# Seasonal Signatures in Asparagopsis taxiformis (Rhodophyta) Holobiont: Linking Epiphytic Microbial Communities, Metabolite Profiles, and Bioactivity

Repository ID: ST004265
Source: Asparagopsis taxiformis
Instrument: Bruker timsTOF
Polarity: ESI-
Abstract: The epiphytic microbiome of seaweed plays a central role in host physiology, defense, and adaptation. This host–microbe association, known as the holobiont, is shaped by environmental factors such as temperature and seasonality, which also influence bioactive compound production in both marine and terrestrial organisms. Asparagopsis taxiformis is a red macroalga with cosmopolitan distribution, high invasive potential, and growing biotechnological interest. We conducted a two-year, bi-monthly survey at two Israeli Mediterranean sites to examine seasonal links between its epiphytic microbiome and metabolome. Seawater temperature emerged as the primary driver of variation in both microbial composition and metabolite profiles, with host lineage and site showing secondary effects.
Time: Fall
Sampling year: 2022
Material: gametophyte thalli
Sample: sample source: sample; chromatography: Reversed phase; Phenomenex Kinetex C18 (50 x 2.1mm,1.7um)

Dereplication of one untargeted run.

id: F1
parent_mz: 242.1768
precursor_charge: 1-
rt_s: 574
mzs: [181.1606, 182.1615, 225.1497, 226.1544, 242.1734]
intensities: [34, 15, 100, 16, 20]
label: ["C12H21O- loss of CH3NO2", null, "C13H21O3- loss of NH3", null, null]
Annotation: C13H24NO3-; most likely C13H25NO3 as [M-H]-. No structure assigned. Class: Fatty Acyls. (p = 0.99).
Structure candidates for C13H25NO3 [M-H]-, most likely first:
  13-amino-13-oxotridecanoic acid, NC(=O)CCCCCCCCCCCC(=O)O (in silico): 18%
  something else: 82%

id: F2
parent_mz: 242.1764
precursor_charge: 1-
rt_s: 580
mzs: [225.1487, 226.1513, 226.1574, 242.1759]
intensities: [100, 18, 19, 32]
label: ["C13H21O3- loss of NH3", null, null, "C13H24NO3- precursor"]
Annotation: Ion formula C13H24NO3-; adduct and structure open. (p = 0.91).
Structure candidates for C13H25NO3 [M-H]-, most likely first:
  Val-C8:0, CCCCCCCC(=O)NC(C(=O)O)C(C)C: 6%
  N-Undecanoylglycine, CCCCCCCCCCC(=O)NCC(=O)O: 4%
  something else: 90%

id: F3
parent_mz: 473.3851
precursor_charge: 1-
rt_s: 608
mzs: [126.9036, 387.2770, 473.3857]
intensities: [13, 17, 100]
label: [null, "C21H39O6- loss of C6H14", "C27H53O6- precursor"]
Annotation: Ion formula C27H53O6-; adduct and structure open. This ion alone may not settle the call. (p = 0.92)

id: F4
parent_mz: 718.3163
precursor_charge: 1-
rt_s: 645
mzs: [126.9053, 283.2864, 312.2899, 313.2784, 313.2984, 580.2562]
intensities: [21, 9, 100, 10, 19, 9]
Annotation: Level 4: C37H43F2N7O6 | [M-H]-.

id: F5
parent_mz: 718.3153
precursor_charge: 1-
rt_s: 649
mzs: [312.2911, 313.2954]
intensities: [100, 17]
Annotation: Level 4: C37H43F2N7O6 | [M-H]-.

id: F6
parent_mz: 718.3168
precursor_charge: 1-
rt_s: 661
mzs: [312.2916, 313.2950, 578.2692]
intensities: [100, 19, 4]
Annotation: Formula only (level 4): C37H43F2N7O6, [M-H]-.

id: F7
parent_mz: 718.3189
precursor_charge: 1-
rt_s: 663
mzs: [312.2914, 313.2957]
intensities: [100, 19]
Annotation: Best formula C37H43F2N7O6 as [M-H]-; not identified further.
